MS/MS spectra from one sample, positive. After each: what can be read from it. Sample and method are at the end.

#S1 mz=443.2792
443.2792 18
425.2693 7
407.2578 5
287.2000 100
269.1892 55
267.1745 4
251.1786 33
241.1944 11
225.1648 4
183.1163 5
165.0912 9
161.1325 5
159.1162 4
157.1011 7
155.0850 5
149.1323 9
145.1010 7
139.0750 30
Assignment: Composition C27H39O5+; not identified further. Retention 349 s.
Peak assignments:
139.0750 C8H11O2+
145.1010 C11H13+
149.1323 C11H17+
155.0850 C12H11+
157.1011 C12H13+
159.1162 C12H15+
161.1325 C12H17+
165.0912 C10H13O2+
183.1163 C14H15+
241.1944 C18H25+
251.1786 C19H23+
267.1745 C19H23O+
269.1892 C19H25O+
287.2000 C19H27O2+
407.2578 C27H35O3+
425.2693 C27H37O4+
443.2792 C27H39O5+ (precursor)

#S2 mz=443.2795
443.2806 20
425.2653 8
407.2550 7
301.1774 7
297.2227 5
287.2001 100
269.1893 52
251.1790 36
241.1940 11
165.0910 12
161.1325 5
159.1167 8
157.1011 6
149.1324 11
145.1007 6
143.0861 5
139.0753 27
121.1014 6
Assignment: Composition C27H39O5+; not identified further. Retention 342 s.
Peak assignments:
121.1014 C9H13+
139.0753 C8H11O2+
143.0861 C11H11+
145.1007 C11H13+
149.1324 C11H17+
157.1011 C12H13+
159.1167 C12H15+
161.1325 C12H17+
165.0910 C10H13O2+
241.1940 C18H25+
251.1790 C19H23+
269.1893 C19H25O+
287.2001 C19H27O2+
443.2806 C27H39O5+ (precursor)

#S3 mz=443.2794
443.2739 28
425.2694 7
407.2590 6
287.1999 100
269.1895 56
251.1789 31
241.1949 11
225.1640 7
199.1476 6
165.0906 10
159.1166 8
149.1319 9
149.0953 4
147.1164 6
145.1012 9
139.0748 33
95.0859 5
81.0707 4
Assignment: Composition C27H39O5+; not identified further. Retention 341 s.
Peak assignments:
81.0707 C6H9+
95.0859 C7H11+
139.0748 C8H11O2+
145.1012 C11H13+
147.1164 C11H15+
149.0953 C10H13O+
149.1319 C11H17+
159.1166 C12H15+
165.0906 C10H13O2+
199.1476 C15H19+
225.1640 C17H21+
241.1949 C18H25+
251.1789 C19H23+
269.1895 C19H25O+
287.1999 C19H27O2+
407.2590 C27H35O3+
425.2694 C27H37O4+
443.2739 C27H39O5+ (precursor)

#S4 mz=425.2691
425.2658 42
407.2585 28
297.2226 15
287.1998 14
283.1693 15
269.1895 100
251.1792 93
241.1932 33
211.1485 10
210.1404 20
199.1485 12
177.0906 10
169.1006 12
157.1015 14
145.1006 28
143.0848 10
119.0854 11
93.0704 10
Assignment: Composition C27H37O4+; not identified further. Retention 342 s.
Peak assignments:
93.0704 C7H9+
119.0854 C9H11+
143.0848 C11H11+
145.1006 C11H13+
157.1015 C12H13+
169.1006 C13H13+
177.0906 C11H13O2+
199.1485 C15H19+
210.1404 C16H18+•
211.1485 C16H19+
251.1792 C19H23+
269.1895 C19H25O+
283.1693 C19H23O2+
287.1998 C19H27O2+
407.2585 C27H35O3+
425.2658 C27H37O4+ (precursor)

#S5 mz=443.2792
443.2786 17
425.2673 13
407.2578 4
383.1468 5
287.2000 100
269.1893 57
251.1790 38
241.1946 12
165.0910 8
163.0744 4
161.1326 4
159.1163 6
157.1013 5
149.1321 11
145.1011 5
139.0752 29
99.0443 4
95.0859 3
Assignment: Composition C27H39O5+; not identified further. Retention 348 s.
Peak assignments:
99.0443 C5H7O2+
139.0752 C8H11O2+
145.1011 C11H13+
149.1321 C11H17+
157.1013 C12H13+
159.1163 C12H15+
161.1326 C12H17+
165.0910 C10H13O2+
241.1946 C18H25+
251.1790 C19H23+
269.1893 C19H25O+
287.2000 C19H27O2+
425.2673 C27H37O4+
443.2786 C27H39O5+ (precursor)

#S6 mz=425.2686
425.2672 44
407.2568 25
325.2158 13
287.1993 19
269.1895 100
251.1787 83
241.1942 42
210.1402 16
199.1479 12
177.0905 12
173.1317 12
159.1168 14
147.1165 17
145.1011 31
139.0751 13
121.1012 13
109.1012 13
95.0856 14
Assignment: Composition C27H37O4+; not identified further. Retention 343 s.
Peak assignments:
95.0856 C7H11+
109.1012 C8H13+
121.1012 C9H13+
139.0751 C8H11O2+
145.1011 C11H13+
147.1165 C11H15+
159.1168 C12H15+
173.1317 C13H17+
177.0905 C11H13O2+
199.1479 C15H19+
210.1402 C16H18+•
241.1942 C18H25+
251.1787 C19H23+
269.1895 C19H25O+
287.1993 C19H27O2+
325.2158 C22H29O2+
407.2568 C27H35O3+
425.2672 C27H37O4+ (precursor)

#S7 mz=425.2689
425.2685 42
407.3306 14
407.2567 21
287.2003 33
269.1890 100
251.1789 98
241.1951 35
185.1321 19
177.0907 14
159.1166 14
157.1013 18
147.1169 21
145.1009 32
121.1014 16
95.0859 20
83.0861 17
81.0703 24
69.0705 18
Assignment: Composition C27H37O4+; not identified further. Retention 360 s.
Peak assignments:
69.0705 C5H9+
81.0703 C6H9+
83.0861 C6H11+
95.0859 C7H11+
121.1014 C9H13+
145.1009 C11H13+
147.1169 C11H15+
157.1013 C12H13+
159.1166 C12H15+
177.0907 C11H13O2+
185.1321 C14H17+
241.1951 C18H25+
251.1789 C19H23+
269.1890 C19H25O+
287.2003 C19H27O2+
407.2567 C27H35O3+
425.2685 C27H37O4+ (precursor)

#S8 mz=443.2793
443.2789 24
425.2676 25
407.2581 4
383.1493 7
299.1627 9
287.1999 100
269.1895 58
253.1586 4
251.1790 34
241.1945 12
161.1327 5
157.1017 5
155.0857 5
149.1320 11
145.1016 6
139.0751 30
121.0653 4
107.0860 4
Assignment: Composition C27H39O5+; not identified further. Retention 347 s.
Peak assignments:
121.0653 C8H9O+
139.0751 C8H11O2+
145.1016 C11H13+
149.1320 C11H17+
155.0857 C12H11+
157.1017 C12H13+
161.1327 C12H17+
241.1945 C18H25+
251.1790 C19H23+
253.1586 C18H21O+
269.1895 C19H25O+
287.1999 C19H27O2+
425.2676 C27H37O4+
443.2789 C27H39O5+ (precursor)

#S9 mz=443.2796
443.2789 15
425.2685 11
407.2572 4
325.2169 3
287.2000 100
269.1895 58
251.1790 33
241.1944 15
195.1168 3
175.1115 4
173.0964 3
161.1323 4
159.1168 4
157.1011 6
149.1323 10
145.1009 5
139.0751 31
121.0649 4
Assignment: Composition C27H39O5+; not identified further. Retention 346 s.
Peak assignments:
121.0649 C8H9O+
139.0751 C8H11O2+
145.1009 C11H13+
149.1323 C11H17+
157.1011 C12H13+
241.1944 C18H25+
251.1790 C19H23+
269.1895 C19H25O+
287.2000 C19H27O2+
407.2572 C27H35O3+
425.2685 C27H37O4+
443.2789 C27H39O5+ (precursor)

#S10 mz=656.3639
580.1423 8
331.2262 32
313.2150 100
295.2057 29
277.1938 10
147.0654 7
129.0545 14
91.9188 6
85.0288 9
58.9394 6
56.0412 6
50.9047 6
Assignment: C33H54NO12+; most likely C33H50O12 as [M+NH4]+. No structure assigned. Class: Steroids and steroid derivatives. Retention 346 s.
Peak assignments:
85.0288 C4H5O2+
129.0545 C6H9O3+
147.0654 C6H11O4+
277.1938 C21H25+
295.2057 C21H27O+
313.2150 C21H29O2+
331.2262 C21H31O3+

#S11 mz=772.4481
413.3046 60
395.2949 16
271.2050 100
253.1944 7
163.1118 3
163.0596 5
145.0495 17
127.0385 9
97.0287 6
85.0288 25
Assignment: C39H66NO14+; most likely C39H62O14 as [M+NH4]+. No structure assigned. Class: Steroids and steroid derivatives. Retention 349 s.
Ranked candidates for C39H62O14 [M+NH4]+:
C=C1CCC2(OC1)OC1CC3C4CCC5CC(OC6OC(CO)C(O)C(O)C6OC6OC(CO)C(O)C(O)C6O)CCC5(C)C4CC(O)C3(C)C1C2C 0.10
other 0.90
Peak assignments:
85.0288 C4H5O2+
97.0287 C5H5O2+
145.0495 C6H9O4+
163.0596 C6H11O5+
253.1944 C19H25+
271.2050 C19H27O+
395.2949 C27H39O2+
413.3046 C27H41O3+

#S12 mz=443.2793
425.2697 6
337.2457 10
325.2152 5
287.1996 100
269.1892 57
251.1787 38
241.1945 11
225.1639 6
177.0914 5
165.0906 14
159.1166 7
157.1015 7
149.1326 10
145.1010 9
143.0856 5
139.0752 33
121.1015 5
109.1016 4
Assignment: Composition C27H39O5+; not identified further. Retention 343 s.
Peak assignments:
109.1016 C8H13+
121.1015 C9H13+
139.0752 C8H11O2+
143.0856 C11H11+
145.1010 C11H13+
149.1326 C11H17+
157.1015 C12H13+
159.1166 C12H15+
165.0906 C10H13O2+
177.0914 C11H13O2+
225.1639 C17H21+
241.1945 C18H25+
251.1787 C19H23+
269.1892 C19H25O+
287.1996 C19H27O2+
325.2152 C22H29O2+
425.2697 C27H37O4+

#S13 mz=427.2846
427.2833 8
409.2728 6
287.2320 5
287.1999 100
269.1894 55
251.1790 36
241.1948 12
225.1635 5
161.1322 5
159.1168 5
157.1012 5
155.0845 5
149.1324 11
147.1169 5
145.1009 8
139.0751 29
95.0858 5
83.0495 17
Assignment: Composition C27H39O4+; not identified further. Class: Steroids and steroid derivatives. Retention 340 s.
Peak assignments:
83.0495 C5H7O+
95.0858 C7H11+
139.0751 C8H11O2+
145.1009 C11H13+
147.1169 C11H15+
149.1324 C11H17+
155.0845 C12H11+
157.1012 C12H13+
159.1168 C12H15+
161.1322 C12H17+
225.1635 C17H21+
241.1948 C18H25+
251.1790 C19H23+
269.1894 C19H25O+
287.1999 C19H27O2+
409.2728 C27H37O3+
427.2833 C27H39O4+ (precursor)

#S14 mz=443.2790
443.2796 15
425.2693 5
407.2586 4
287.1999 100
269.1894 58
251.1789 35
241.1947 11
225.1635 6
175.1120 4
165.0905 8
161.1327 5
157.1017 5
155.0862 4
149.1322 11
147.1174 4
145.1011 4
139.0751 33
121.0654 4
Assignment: Composition C27H39O5+; not identified further. Retention 337 s.
Peak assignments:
139.0751 C8H11O2+
145.1011 C11H13+
149.1322 C11H17+
155.0862 C12H11+
157.1017 C12H13+
161.1327 C12H17+
165.0905 C10H13O2+
175.1120 C12H15O+
225.1635 C17H21+
241.1947 C18H25+
251.1789 C19H23+
269.1894 C19H25O+
287.1999 C19H27O2+
425.2693 C27H37O4+
443.2796 C27H39O5+ (precursor)

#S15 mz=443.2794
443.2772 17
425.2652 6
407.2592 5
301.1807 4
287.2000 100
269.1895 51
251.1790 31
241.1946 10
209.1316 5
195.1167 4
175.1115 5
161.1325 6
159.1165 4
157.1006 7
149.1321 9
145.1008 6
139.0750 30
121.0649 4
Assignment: Composition C27H39O5+; not identified further. Retention 360 s.
Peak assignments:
139.0750 C8H11O2+
145.1008 C11H13+
149.1321 C11H17+
157.1006 C12H13+
161.1325 C12H17+
175.1115 C12H15O+
195.1167 C15H15+
209.1316 C16H17+
241.1946 C18H25+
251.1790 C19H23+
269.1895 C19H25O+
287.2000 C19H27O2+
301.1807 C19H25O3+
407.2592 C27H35O3+
443.2772 C27H39O5+ (precursor)

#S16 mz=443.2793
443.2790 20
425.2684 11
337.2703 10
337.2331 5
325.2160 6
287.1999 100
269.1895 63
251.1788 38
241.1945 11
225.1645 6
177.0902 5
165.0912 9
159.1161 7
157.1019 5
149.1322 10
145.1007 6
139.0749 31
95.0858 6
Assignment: Composition C27H39O5+; not identified further. Retention 342 s.
Peak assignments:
95.0858 C7H11+
139.0749 C8H11O2+
145.1007 C11H13+
149.1322 C11H17+
157.1019 C12H13+
159.1161 C12H15+
165.0912 C10H13O2+
177.0902 C11H13O2+
225.1645 C17H21+
241.1945 C18H25+
251.1788 C19H23+
269.1895 C19H25O+
287.1999 C19H27O2+
325.2160 C22H29O2+
425.2684 C27H37O4+
443.2790 C27H39O5+ (precursor)

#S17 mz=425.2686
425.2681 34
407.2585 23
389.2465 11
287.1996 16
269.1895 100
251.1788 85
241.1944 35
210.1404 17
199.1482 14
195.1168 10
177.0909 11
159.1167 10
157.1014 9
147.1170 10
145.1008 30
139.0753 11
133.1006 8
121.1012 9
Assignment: Composition C27H37O4+; not identified further. Retention 347 s.
Peak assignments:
121.1012 C9H13+
133.1006 C10H13+
139.0753 C8H11O2+
145.1008 C11H13+
147.1170 C11H15+
157.1014 C12H13+
159.1167 C12H15+
177.0909 C11H13O2+
195.1168 C15H15+
199.1482 C15H19+
210.1404 C16H18+•
241.1944 C18H25+
251.1788 C19H23+
269.1895 C19H25O+
287.1996 C19H27O2+
389.2465 C27H33O2+
407.2585 C27H35O3+
425.2681 C27H37O4+ (precursor)

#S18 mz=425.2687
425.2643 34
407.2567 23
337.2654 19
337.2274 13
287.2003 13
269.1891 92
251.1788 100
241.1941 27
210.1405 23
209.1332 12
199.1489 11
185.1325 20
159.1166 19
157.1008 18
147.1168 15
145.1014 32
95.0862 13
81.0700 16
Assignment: Composition C27H37O4+; not identified further. Retention 341 s.
Peak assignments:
81.0700 C6H9+
95.0862 C7H11+
145.1014 C11H13+
147.1168 C11H15+
157.1008 C12H13+
159.1166 C12H15+
185.1325 C14H17+
199.1489 C15H19+
209.1332 C16H17+
210.1405 C16H18+•
241.1941 C18H25+
251.1788 C19H23+
269.1891 C19H25O+
287.2003 C19H27O2+
407.2567 C27H35O3+
425.2643 C27H37O4+ (precursor)

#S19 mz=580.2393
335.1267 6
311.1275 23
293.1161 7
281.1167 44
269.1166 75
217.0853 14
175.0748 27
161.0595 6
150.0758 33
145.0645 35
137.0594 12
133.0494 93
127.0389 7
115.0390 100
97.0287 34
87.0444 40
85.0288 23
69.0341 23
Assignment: Composition C28H38NO12+; not identified further. Retention 355 s.
Peak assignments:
69.0341 C4H5O+
85.0288 C4H5O2+
87.0444 C4H7O2+
97.0287 C5H5O2+
115.0390 C5H7O3+
133.0494 C5H9O4+
137.0594 C8H9O2+
145.0645 C10H9O+
150.0758 C5H12NO4+
161.0595 C10H9O2+
175.0748 C11H11O2+
217.0853 C13H13O3+
269.1166 C17H17O3+
281.1167 C18H17O3+
293.1161 C19H17O3+
311.1275 C19H19O4+

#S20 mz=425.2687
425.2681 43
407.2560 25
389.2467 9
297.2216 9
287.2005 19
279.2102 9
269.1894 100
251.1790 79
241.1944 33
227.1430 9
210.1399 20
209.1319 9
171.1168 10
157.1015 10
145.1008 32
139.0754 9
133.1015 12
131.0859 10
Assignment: Composition C27H37O4+; not identified further. Retention 343 s.
Peak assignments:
131.0859 C10H11+
133.1015 C10H13+
139.0754 C8H11O2+
145.1008 C11H13+
157.1015 C12H13+
171.1168 C13H15+
209.1319 C16H17+
210.1399 C16H18+•
227.1430 C16H19O+
241.1944 C18H25+
251.1790 C19H23+
269.1894 C19H25O+
279.2102 C21H27+
287.2005 C19H27O2+
297.2216 C21H29O+
389.2467 C27H33O2+
425.2681 C27H37O4+ (precursor)

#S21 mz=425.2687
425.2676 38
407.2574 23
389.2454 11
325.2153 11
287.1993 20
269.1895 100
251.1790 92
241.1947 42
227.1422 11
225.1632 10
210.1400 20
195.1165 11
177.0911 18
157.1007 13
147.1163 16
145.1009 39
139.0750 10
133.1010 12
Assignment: Composition C27H37O4+; not identified further. Retention 348 s.
Peak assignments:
133.1010 C10H13+
139.0750 C8H11O2+
145.1009 C11H13+
147.1163 C11H15+
157.1007 C12H13+
177.0911 C11H13O2+
195.1165 C15H15+
210.1400 C16H18+•
225.1632 C17H21+
227.1422 C16H19O+
241.1947 C18H25+
251.1790 C19H23+
269.1895 C19H25O+
287.1993 C19H27O2+
325.2153 C22H29O2+
407.2574 C27H35O3+
425.2676 C27H37O4+ (precursor)

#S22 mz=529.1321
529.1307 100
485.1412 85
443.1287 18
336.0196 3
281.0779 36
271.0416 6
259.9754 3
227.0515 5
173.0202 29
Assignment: C24H26NaO12+; most likely C24H26O12 as [M+Na]+. No structure assigned. Retention 357 s.
Peak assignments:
173.0202 C8H6NaO3+
227.0515 C8H12NaO6+
271.0416 C9H12NaO8+
281.0779 C15H14NaO4+
485.1412 C23H26NaO10+
529.1307 C24H26NaO12+ (precursor)

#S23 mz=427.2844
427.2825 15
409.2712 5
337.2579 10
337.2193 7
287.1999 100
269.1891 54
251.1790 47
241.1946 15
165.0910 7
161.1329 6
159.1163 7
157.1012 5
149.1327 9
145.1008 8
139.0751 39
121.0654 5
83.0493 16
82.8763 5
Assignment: Composition C27H39O4+; not identified further. Class: Steroids and steroid derivatives. Retention 340 s.
Peak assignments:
83.0493 C5H7O+
121.0654 C8H9O+
139.0751 C8H11O2+
145.1008 C11H13+
149.1327 C11H17+
157.1012 C12H13+
159.1163 C12H15+
161.1329 C12H17+
165.0910 C10H13O2+
241.1946 C18H25+
251.1790 C19H23+
269.1891 C19H25O+
287.1999 C19H27O2+
427.2825 C27H39O4+ (precursor)

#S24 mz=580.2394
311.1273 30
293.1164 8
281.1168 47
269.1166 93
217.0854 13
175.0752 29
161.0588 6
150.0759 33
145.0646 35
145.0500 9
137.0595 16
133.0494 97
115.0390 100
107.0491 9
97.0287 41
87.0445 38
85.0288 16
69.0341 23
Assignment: Composition C28H38NO12+; not identified further. Retention 355 s.
Peak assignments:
69.0341 C4H5O+
85.0288 C4H5O2+
87.0445 C4H7O2+
97.0287 C5H5O2+
107.0491 C7H7O+
115.0390 C5H7O3+
133.0494 C5H9O4+
137.0595 C8H9O2+
145.0500 C6H9O4+
145.0646 C10H9O+
150.0759 C5H12NO4+
161.0588 C10H9O2+
175.0752 C11H11O2+
217.0854 C13H13O3+
269.1166 C17H17O3+
281.1168 C18H17O3+
293.1164 C19H17O3+
311.1273 C19H19O4+

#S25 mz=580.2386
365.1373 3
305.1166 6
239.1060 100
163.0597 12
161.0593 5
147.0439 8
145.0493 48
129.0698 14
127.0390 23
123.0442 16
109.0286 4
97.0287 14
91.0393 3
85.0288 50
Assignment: C28H38NO12+; most likely C28H34O12 as [M+NH4]+. No structure assigned. Retention 338 s.
Peak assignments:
85.0288 C4H5O2+
97.0287 C5H5O2+
109.0286 C6H5O2+
123.0442 C7H7O2+
129.0698 C10H9+
145.0493 C6H9O4+
147.0439 C9H7O2+
161.0593 C10H9O2+
163.0597 C6H11O5+
239.1060 C16H15O2+
305.1166 C20H17O3+

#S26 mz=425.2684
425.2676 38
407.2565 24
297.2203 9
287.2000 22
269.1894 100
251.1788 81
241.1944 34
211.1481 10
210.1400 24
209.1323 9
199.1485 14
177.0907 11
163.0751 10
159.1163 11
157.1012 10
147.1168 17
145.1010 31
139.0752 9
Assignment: Composition C27H37O4+; not identified further. Retention 346 s.
Peak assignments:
139.0752 C8H11O2+
145.1010 C11H13+
147.1168 C11H15+
157.1012 C12H13+
159.1163 C12H15+
163.0751 C10H11O2+
177.0907 C11H13O2+
199.1485 C15H19+
209.1323 C16H17+
210.1400 C16H18+•
211.1481 C16H19+
241.1944 C18H25+
251.1788 C19H23+
269.1894 C19H25O+
287.2000 C19H27O2+
297.2203 C21H29O+
407.2565 C27H35O3+
425.2676 C27H37O4+ (precursor)

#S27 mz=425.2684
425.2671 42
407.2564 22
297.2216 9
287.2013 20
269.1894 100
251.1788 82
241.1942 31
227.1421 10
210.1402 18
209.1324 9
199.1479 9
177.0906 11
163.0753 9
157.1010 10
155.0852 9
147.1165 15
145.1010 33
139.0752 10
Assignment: Composition C27H37O4+; not identified further. Retention 337 s.
Peak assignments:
139.0752 C8H11O2+
145.1010 C11H13+
147.1165 C11H15+
155.0852 C12H11+
157.1010 C12H13+
163.0753 C10H11O2+
177.0906 C11H13O2+
199.1479 C15H19+
209.1324 C16H17+
210.1402 C16H18+•
227.1421 C16H19O+
241.1942 C18H25+
251.1788 C19H23+
269.1894 C19H25O+
287.2013 C19H27O2+
297.2216 C21H29O+
407.2564 C27H35O3+
425.2671 C27H37O4+ (precursor)

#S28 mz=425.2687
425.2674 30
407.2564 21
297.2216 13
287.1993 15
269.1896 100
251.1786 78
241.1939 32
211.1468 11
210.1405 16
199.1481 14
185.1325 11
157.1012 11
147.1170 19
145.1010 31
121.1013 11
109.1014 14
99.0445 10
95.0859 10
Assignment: Composition C27H37O4+; not identified further. Retention 344 s.
Peak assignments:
95.0859 C7H11+
99.0445 C5H7O2+
109.1014 C8H13+
121.1013 C9H13+
145.1010 C11H13+
147.1170 C11H15+
157.1012 C12H13+
185.1325 C14H17+
199.1481 C15H19+
210.1405 C16H18+•
251.1786 C19H23+
269.1896 C19H25O+
287.1993 C19H27O2+
297.2216 C21H29O+
407.2564 C27H35O3+
425.2674 C27H37O4+ (precursor)

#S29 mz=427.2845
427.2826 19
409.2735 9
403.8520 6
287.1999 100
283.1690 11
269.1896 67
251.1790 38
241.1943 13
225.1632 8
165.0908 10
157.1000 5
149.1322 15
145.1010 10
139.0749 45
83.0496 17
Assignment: Composition C27H39O4+; not identified further. Class: Steroids and steroid derivatives. Retention 341 s.
Peak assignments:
83.0496 C5H7O+
139.0749 C8H11O2+
145.1010 C11H13+
149.1322 C11H17+
165.0908 C10H13O2+
225.1632 C17H21+
241.1943 C18H25+
251.1790 C19H23+
269.1896 C19H25O+
283.1690 C19H23O2+
287.1999 C19H27O2+
409.2735 C27H37O3+
427.2826 C27H39O4+ (precursor)

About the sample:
Organism or sample type: Ruscus aculeatus
Mass spectrometer: Orbitrap Fusion
Setting: botanical garden, adult live plants
Material: stem
Title: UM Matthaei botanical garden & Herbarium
